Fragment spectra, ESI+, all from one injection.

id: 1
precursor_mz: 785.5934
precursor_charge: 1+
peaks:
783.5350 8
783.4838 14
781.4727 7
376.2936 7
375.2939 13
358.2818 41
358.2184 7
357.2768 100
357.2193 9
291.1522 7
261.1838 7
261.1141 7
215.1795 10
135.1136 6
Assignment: Composition C48H81O8+; not identified further. tR 5.2 min.
Fragment ions: 215.1795 C16H23+ | 261.1838 C17H25O2+ | 357.2193 C26H29O+ | 357.2768 C24H37O2+

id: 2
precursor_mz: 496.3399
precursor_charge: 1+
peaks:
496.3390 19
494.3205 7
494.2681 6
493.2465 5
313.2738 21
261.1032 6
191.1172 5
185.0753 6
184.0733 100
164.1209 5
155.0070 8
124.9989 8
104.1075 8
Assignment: Fragments are those of a lysophosphatidylcholine. Mass fits LPC 16:0, C24H50NO7P, as [M+H]+. tR 5.6 min.
Fragment ions: 104.1075 C5H14NO+ | 124.9989 C2H6O4P+ | 184.0733 C5H15NO4P+ | 313.2738 C19H37O3+ loss of C5H14NO4P | 496.3390 C24H51NO7P+ (precursor)

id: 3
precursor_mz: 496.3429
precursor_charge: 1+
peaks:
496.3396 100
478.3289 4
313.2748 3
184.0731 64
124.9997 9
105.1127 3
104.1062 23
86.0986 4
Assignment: Tentative: LPC 16:0 (C24H50NO7P, [M+H]+). The spectrum gives chain length, not branching or attachment site. (lysophosphatidylcholine). tR 5.7 min.
Fragment ions: 104.1062 C5H14NO+ | 124.9997 C2H6O4P+ | 184.0731 C5H15NO4P+ | 313.2748 C19H37O3+ loss of C5H14NO4P | 478.3289 C24H49NO6P+ loss of H2O | 496.3396 C24H51NO7P+ (precursor)

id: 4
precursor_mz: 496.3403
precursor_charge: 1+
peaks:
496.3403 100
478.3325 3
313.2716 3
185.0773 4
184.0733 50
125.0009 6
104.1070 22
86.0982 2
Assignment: Lipid: LPC 16:0 (C24H50NO7P, [M+H]+). tR 5.7 min.
Fragment ions: 104.1070 C5H14NO+ | 184.0733 C5H15NO4P+ | 313.2716 C19H37O3+ loss of C5H14NO4P | 496.3403 C24H51NO7P+ (precursor)

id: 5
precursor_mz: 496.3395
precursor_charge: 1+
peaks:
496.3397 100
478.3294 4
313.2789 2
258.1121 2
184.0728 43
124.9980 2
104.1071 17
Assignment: Lipid: LPC 16:0 (C24H50NO7P, [M+H]+). tR 5.8 min.
Fragment ions: 104.1071 C5H14NO+ | 184.0728 C5H15NO4P+ | 478.3294 C24H49NO6P+ loss of H2O | 496.3397 C24H51NO7P+ (precursor)

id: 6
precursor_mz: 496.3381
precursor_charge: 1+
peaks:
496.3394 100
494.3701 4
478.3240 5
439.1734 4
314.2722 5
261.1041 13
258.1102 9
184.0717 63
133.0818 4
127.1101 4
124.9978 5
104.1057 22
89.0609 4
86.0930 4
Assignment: Level 3: LPC 16:0 | C24H50NO7P | [M+H]+. tR 5.8 min.
Fragment ions: 184.0717 C9H12O4+• | 258.1102 C8H21NO6P+ | 496.3394 C24H51NO7P+ (precursor)

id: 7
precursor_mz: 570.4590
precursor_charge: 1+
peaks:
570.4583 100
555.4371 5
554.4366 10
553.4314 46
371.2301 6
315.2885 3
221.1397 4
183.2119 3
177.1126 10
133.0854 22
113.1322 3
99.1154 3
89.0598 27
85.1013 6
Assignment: C29H64NO9+; most likely C29H60O9 as [M+NH4]+. No structure assigned. Class: Organooxygen compounds. tR 6.5 min.
Candidates for C29H60O9 [M+NH4]+, with the chance of each: CCCCCCCCCCCCCOCCOCCOCCOCCOCCOCCOCCOCCO (0.33) | CC(C)CCCCCCCCCCOCCOCCOCCOCCOCCOCCOCCOCCO (0.07) | not listed (0.60)
Fragment ions: 85.1013 C6H13+ | 89.0598 C4H9O2+ | 113.1322 C8H17+ | 133.0854 C6H13O3+ | 177.1126 C8H17O4+ | 553.4314 C29H61O9+ loss of NH3 | 570.4583 C29H64NO9+ (precursor)

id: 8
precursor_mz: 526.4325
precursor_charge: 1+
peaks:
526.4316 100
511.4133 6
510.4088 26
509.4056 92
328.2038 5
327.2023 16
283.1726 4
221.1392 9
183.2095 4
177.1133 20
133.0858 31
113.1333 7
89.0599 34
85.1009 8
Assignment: C27H60NO8+; most likely C27H56O8 as [M+NH4]+. No structure assigned. Class: Organooxygen compounds. tR 6.5 min.
Candidates for C27H56O8 [M+NH4]+, with the chance of each: CCCCCCCCCCCCCOCCOCCOCCOCCOCCOCCOCCO (0.23) | CC(C)CCCCCCCCCCOCCOCCOCCOCCOCCOCCOCCO (0.16) | not listed (0.61)
Fragment ions: 85.1009 C6H13+ | 183.2095 C13H27+ | 327.2023 C14H31O8+ loss of C13H29N | 509.4056 C27H57O8+ loss of NH3

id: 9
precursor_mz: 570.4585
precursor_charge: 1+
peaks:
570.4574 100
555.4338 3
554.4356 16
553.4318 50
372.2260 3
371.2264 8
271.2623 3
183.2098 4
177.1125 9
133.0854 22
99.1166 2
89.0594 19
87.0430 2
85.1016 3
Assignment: C29H64NO9+; most likely C29H60O9 as [M+NH4]+. No structure assigned. Class: Organooxygen compounds. tR 6.5 min.
Candidates for C29H60O9 [M+NH4]+, with the chance of each: CCCCCCCCCCCCCOCCOCCOCCOCCOCCOCCOCCOCCO (0.33) | CC(C)CCCCCCCCCCOCCOCCOCCOCCOCCOCCOCCOCCO (0.07) | not listed (0.60)
Fragment ions: 85.1016 C6H13+ | 87.0430 C4H7O2+ | 89.0594 C4H9O2+ | 99.1166 C7H15+ | 133.0854 C6H13O3+ | 177.1125 C8H17O4+ | 183.2098 C13H27+ | 271.2623 C17H35O2+ | 371.2264 C16H35O9+ loss of C13H29N | 553.4318 C29H61O9+ loss of NH3 | 570.4574 C29H64NO9+ (precursor)

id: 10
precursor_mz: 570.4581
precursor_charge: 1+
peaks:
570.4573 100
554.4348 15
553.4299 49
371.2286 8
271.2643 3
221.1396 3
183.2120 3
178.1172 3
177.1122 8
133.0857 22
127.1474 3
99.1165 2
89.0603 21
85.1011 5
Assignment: C29H64NO9+; most likely C29H60O9 as [M+NH4]+. No structure assigned. Class: Organooxygen compounds. tR 6.6 min.
Candidates for C29H60O9 [M+NH4]+, with the chance of each: CCCCCCCCCCCCCOCCOCCOCCOCCOCCOCCOCCOCCO (0.33) | CC(C)CCCCCCCCCCOCCOCCOCCOCCOCCOCCOCCOCCO (0.07) | not listed (0.60)
Fragment ions: 85.1011 C6H13+ | 89.0603 C4H9O2+ | 99.1165 C7H15+ | 127.1474 C9H19+ | 133.0857 C6H13O3+ | 177.1122 C8H17O4+ | 271.2643 C17H35O2+ | 371.2286 C16H35O9+ loss of C13H29N | 553.4299 C29H61O9+ loss of NH3 | 570.4573 C29H64NO9+ (precursor)

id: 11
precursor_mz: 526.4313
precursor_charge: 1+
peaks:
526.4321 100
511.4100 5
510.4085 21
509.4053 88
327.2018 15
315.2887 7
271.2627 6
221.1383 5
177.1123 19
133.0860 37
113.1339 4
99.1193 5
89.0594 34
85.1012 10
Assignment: C27H60NO8+; most likely C27H56O8 as [M+NH4]+. No structure assigned. Class: Organooxygen compounds. tR 6.6 min.
Candidates for C27H56O8 [M+NH4]+, with the chance of each: CCCCCCCCCCCCCOCCOCCOCCOCCOCCOCCOCCO (0.23) | CC(C)CCCCCCCCCCOCCOCCOCCOCCOCCOCCOCCO (0.16) | not listed (0.61)
Fragment ions: 85.1012 C6H13+ | 271.2627 C17H35O2+ | 327.2018 C14H31O8+ loss of C13H29N | 509.4053 C27H57O8+ loss of NH3 | 526.4321 C27H60NO8+ (precursor)

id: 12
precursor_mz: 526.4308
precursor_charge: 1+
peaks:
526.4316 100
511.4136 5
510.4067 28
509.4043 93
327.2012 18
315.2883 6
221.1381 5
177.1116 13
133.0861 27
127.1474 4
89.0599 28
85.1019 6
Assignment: C27H60NO8+; most likely C27H56O8 as [M+NH4]+. No structure assigned. Class: Organooxygen compounds. tR 6.7 min.
Candidates for C27H56O8 [M+NH4]+, with the chance of each: CCCCCCCCCCCCCOCCOCCOCCOCCOCCOCCOCCO (0.23) | CC(C)CCCCCCCCCCOCCOCCOCCOCCOCCOCCOCCO (0.16) | not listed (0.61)
Fragment ions: 85.1019 C6H13+ | 127.1474 C9H19+ | 327.2012 C14H31O8+ loss of C13H29N | 509.4043 C27H57O8+ loss of NH3 | 526.4316 C27H60NO8+ (precursor)

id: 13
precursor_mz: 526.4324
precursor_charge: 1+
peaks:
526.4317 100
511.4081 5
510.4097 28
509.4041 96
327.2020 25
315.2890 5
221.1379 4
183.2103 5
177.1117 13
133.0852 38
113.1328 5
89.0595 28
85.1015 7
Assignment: C27H60NO8+; most likely C27H56O8 as [M+NH4]+. No structure assigned. Class: Organooxygen compounds. tR 6.7 min.
Candidates for C27H56O8 [M+NH4]+, with the chance of each: CCCCCCCCCCCCCOCCOCCOCCOCCOCCOCCOCCO (0.23) | CC(C)CCCCCCCCCCOCCOCCOCCOCCOCCOCCOCCO (0.16) | not listed (0.61)
Fragment ions: 85.1015 C6H13+ | 113.1328 C8H17+ | 183.2103 C13H27+ | 327.2020 C14H31O8+ loss of C13H29N | 509.4041 C27H57O8+ loss of NH3 | 526.4317 C27H60NO8+ (precursor)

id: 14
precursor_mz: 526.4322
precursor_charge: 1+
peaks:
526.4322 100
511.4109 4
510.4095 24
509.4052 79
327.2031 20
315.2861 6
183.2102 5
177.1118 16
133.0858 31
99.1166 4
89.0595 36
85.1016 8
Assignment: C27H60NO8+; most likely C27H56O8 as [M+NH4]+. No structure assigned. Class: Organooxygen compounds. tR 6.7 min.
Candidates for C27H56O8 [M+NH4]+, with the chance of each: CCCCCCCCCCCCCOCCOCCOCCOCCOCCOCCOCCO (0.23) | CC(C)CCCCCCCCCCOCCOCCOCCOCCOCCOCCOCCO (0.16) | not listed (0.61)
Fragment ions: 85.1016 C6H13+ | 99.1166 C7H15+ | 183.2102 C13H27+ | 509.4052 C27H57O8+ loss of NH3 | 526.4322 C27H60NO8+ (precursor)

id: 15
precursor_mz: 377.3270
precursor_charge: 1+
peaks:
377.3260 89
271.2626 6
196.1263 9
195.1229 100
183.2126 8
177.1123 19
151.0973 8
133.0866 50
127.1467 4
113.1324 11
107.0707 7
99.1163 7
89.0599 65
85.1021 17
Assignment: C21H45O5+; most likely C21H44O5 as [M+H]+. No structure assigned. Class: Organooxygen compounds. tR 6.7 min.
Candidates for C21H44O5 [M+H]+, with the chance of each: 2-[2-[2-(2-tridecoxyethoxy)ethoxy]ethoxy]ethanol, CCCCCCCCCCCCCOCCOCCOCCOCCO (0.43) | 2-[2-[2-[2-(11-methyldodecoxy)ethoxy]ethoxy]ethoxy]ethanol, CC(C)CCCCCCCCCCOCCOCCOCCOCCO (0.05) | not listed (0.52)
Fragment ions: 99.1163 C7H15+ | 107.0707 C4H11O3+ | 113.1324 C8H17+ | 151.0973 C6H15O4+ | 195.1229 C8H19O5+ loss of C13H26 | 271.2626 C17H35O2+ loss of C4H10O3 | 377.3260 C21H45O5+ (precursor)

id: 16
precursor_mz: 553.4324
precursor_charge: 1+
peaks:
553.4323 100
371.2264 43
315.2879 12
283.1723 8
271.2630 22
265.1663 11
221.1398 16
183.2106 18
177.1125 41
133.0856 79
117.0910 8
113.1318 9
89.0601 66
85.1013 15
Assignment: C29H61O9+; most likely C29H60O9 as [M+H]+. No structure assigned. Class: Organooxygen compounds. tR 6.8 min.
Candidates for C29H60O9 [M+H]+, with the chance of each: CCCCCCCCCCCCCOCCOCCOCCOCCOCCOCCOCCOCCO (0.36) | CC(C)CCCCCCCCCCOCCOCCOCCOCCOCCOCCOCCOCCO (0.05) | not listed (0.59)
Fragment ions: 85.1013 C6H13+ | 89.0601 C4H9O2+ | 113.1318 C8H17+ | 117.0910 C6H13O2+ | 133.0856 C6H13O3+ | 177.1125 C8H17O4+ | 183.2106 C13H27+ | 271.2630 C17H35O2+ | 315.2879 C19H39O3+ | 371.2264 C16H35O9+ loss of C13H26 | 553.4323 C29H61O9+ (precursor)

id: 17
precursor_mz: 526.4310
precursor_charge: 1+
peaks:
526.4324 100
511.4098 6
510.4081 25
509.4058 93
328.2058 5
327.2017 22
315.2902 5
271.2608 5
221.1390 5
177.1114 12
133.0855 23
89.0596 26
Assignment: C27H60NO8+; most likely C27H56O8 as [M+NH4]+. No structure assigned. Class: Organooxygen compounds. tR 6.8 min.
Candidates for C27H56O8 [M+NH4]+, with the chance of each: CCCCCCCCCCCCCOCCOCCOCCOCCOCCOCCOCCO (0.23) | CC(C)CCCCCCCCCCOCCOCCOCCOCCOCCOCCOCCO (0.16) | not listed (0.61)
Fragment ions: 327.2017 C14H31O8+ loss of C13H29N | 509.4058 C27H57O8+ loss of NH3 | 526.4324 C27H60NO8+ (precursor)

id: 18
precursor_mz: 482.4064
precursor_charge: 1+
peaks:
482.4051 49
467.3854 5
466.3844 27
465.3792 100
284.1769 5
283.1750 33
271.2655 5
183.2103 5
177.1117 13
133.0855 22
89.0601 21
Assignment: C25H56NO7+; most likely C25H52O7 as [M+NH4]+. No structure assigned. Class: Organooxygen compounds. tR 6.8 min.
Candidates for C25H52O7 [M+NH4]+, with the chance of each: CCCCCCCCCCCCCOCCOCCOCCOCCOCCOCCO (0.33) | CC(C)CCCCCCCCCCOCCOCCOCCOCCOCCOCCO (0.15) | not listed (0.52)
Fragment ions: 183.2103 C13H27+ | 283.1750 C12H27O7+ loss of C13H29N | 465.3792 C25H53O7+ loss of NH3 | 482.4051 C25H56NO7+ (precursor)

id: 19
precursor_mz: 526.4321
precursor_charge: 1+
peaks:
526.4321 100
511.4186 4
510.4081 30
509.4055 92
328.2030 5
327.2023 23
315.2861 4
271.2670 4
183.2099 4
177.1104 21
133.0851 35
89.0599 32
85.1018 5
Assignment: C27H60NO8+; most likely C27H56O8 as [M+NH4]+. No structure assigned. Class: Organooxygen compounds. tR 6.8 min.
Candidates for C27H56O8 [M+NH4]+, with the chance of each: CCCCCCCCCCCCCOCCOCCOCCOCCOCCOCCOCCO (0.23) | CC(C)CCCCCCCCCCOCCOCCOCCOCCOCCOCCOCCO (0.16) | not listed (0.61)
Fragment ions: 85.1018 C6H13+ | 183.2099 C13H27+ | 327.2023 C14H31O8+ loss of C13H29N | 509.4055 C27H57O8+ loss of NH3 | 526.4321 C27H60NO8+ (precursor)

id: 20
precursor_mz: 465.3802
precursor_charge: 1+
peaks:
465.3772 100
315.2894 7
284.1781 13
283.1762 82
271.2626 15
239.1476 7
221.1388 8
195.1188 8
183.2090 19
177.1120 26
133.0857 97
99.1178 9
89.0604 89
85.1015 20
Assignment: C25H53O7+; most likely C25H52O7 as [M+H]+. No structure assigned. tR 6.8 min.
Candidates for C25H52O7 [M+H]+, with the chance of each: CCCCCCCCCCCCCOCCOCCOCCOCCOCCOCCO (0.34) | CC(C)CCCCCCCCCCOCCOCCOCCOCCOCCOCCO (0.13) | not listed (0.53)
Fragment ions: 85.1015 C6H13+ | 239.1476 C10H23O6+ | 271.2626 C17H35O2+ loss of C8H18O5 | 283.1762 C12H27O7+ loss of C13H26 | 315.2894 C19H39O3+ loss of C6H14O4 | 465.3772 C25H53O7+ (precursor)

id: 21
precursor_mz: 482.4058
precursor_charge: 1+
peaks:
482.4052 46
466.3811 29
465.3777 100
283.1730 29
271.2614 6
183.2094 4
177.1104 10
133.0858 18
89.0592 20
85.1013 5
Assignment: Composition C25H56NO7+; not identified further. Another ion of the same compound would help confirm this. tR 6.8 min.
Fragment ions: 85.1013 C6H13+ | 465.3777 C25H53O7+ loss of NH3 | 482.4052 C25H56NO7+ (precursor)

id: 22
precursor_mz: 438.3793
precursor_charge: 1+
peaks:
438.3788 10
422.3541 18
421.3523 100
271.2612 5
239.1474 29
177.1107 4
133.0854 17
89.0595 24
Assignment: C23H52NO6+; most likely C23H48O6 as [M+NH4]+. No structure assigned. Class: Organooxygen compounds. tR 6.8 min.
Candidates for C23H48O6 [M+NH4]+, with the chance of each: 2-[2-[2-[2-(2-tridecoxyethoxy)ethoxy]ethoxy]ethoxy]ethanol, CCCCCCCCCCCCCOCCOCCOCCOCCOCCO (0.37) | CCCCCCCCCCC(C)COCCOCCOCCOCCOCCO (in silico) (0.03) | not listed (0.60)
Fragment ions: 239.1474 C10H23O6+ loss of C13H29N | 421.3523 C23H49O6+ loss of NH3 | 438.3788 C23H52NO6+ (precursor)

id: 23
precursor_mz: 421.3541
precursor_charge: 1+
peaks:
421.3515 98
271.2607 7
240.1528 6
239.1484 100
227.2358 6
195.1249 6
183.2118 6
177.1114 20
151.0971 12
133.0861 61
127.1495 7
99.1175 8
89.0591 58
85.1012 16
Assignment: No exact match. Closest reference: Laureth-5, CCCCCCCCCCCCOCCOCCOCCOCCOCCO ([M+H]+ 407.3367), shifted by +14.0157 (+CH2). Formula C23H48O6, [M+H]+. Reads as one more CH2 (methylated form or homolog). Treat the relationship as a lead only. Co-elutes with scan 22, which gives this ion as a fragment: possibly formed in the source. tR 6.8 min.
Fragment ions: 85.1012 C6H13+ | 99.1175 C7H15+ | 151.0971 C6H15O4+ | 239.1484 C10H23O6+ loss of C13H26 | 421.3515 C23H49O6+ (precursor)

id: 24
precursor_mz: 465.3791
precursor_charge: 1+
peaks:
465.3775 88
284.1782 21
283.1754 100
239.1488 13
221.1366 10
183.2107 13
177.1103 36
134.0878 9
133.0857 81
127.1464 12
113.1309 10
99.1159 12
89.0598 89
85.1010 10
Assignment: C25H53O7+; most likely C25H52O7 as [M+H]+. No structure assigned. tR 6.8 min.
Candidates for C25H52O7 [M+H]+, with the chance of each: CCCCCCCCCCCCCOCCOCCOCCOCCOCCOCCO (0.34) | CC(C)CCCCCCCCCCOCCOCCOCCOCCOCCOCCO (0.13) | not listed (0.53)
Fragment ions: 85.1010 C6H13+ | 99.1159 C7H15+ | 183.2107 C13H27+ | 239.1488 C10H23O6+ | 283.1754 C12H27O7+ loss of C13H26 | 465.3775 C25H53O7+ (precursor)

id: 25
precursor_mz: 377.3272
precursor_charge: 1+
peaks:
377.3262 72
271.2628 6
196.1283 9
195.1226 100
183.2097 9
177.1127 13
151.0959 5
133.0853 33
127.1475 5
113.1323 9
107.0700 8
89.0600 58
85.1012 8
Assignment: C21H45O5+; most likely C21H44O5 as [M+H]+. No structure assigned. Class: Organooxygen compounds. tR 6.8 min.
Candidates for C21H44O5 [M+H]+, with the chance of each: 2-[2-[2-(2-tridecoxyethoxy)ethoxy]ethoxy]ethanol, CCCCCCCCCCCCCOCCOCCOCCOCCO (0.43) | 2-[2-[2-[2-(11-methyldodecoxy)ethoxy]ethoxy]ethoxy]ethanol, CC(C)CCCCCCCCCCOCCOCCOCCOCCO (0.05) | not listed (0.52)
Fragment ions: 85.1012 C6H13+ | 107.0700 C4H11O3+ | 113.1323 C8H17+ | 127.1475 C9H19+ | 151.0959 C6H15O4+ | 183.2097 C13H27+ loss of C8H18O5 | 195.1226 C8H19O5+ loss of C13H26 | 271.2628 C17H35O2+ loss of C4H10O3 | 377.3262 C21H45O5+ (precursor)

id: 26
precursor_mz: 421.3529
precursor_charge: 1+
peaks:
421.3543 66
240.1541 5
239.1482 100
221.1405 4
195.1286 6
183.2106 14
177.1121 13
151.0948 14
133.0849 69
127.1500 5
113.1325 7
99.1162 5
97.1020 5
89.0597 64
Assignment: Level 3: related to the [M+H]+ ion of Laureth-5, CCCCCCCCCCCCOCCOCCOCCOCCOCCO, with +CH2 (+14.0157 Da). That gives C23H48O6 ([M+H]+). Likely change: one more CH2 (methylated form or homolog). Treat the relationship as a lead only. Possibly an in-source product of scan 22. tR 6.8 min.
Fragment ions: 97.1020 C7H13+ | 99.1162 C7H15+ | 113.1325 C8H17+ | 183.2106 C13H27+ | 239.1482 C10H23O6+ loss of C13H26 | 421.3543 C23H49O6+ (precursor)

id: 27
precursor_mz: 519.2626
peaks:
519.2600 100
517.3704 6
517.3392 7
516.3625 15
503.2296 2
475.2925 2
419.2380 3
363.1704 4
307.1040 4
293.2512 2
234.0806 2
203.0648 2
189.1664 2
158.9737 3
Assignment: Not annotated. tR 7.1 min.

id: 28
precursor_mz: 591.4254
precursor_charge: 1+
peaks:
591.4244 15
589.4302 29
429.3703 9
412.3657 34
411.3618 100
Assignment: C35H59O7+; most likely C35H58O7 as [M+H]+. No structure assigned. tR 7.1 min.
Candidates for C35H58O7 [M+H]+, with the chance of each: CCC(CCC(C)C1CCC2C3C(=O)C=C4CC(OC5OC(CO)C(O)C(O)C5O)CCC4(C)C3CCC12C)C(C)C (0.47) | not listed (0.53)
Fragment ions: 411.3618 C29H47O+ loss of C6H12O6 | 429.3703 C29H49O2+ loss of C6H10O5 | 591.4244 C35H59O7+ (precursor)

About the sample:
Organism: Homo sapiens
Instrument: maXis
Preparation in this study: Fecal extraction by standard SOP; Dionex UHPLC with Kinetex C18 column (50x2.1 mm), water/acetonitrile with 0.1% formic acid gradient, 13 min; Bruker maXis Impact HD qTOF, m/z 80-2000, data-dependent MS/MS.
Sample: material: feces
Data set: Danone fermentation study
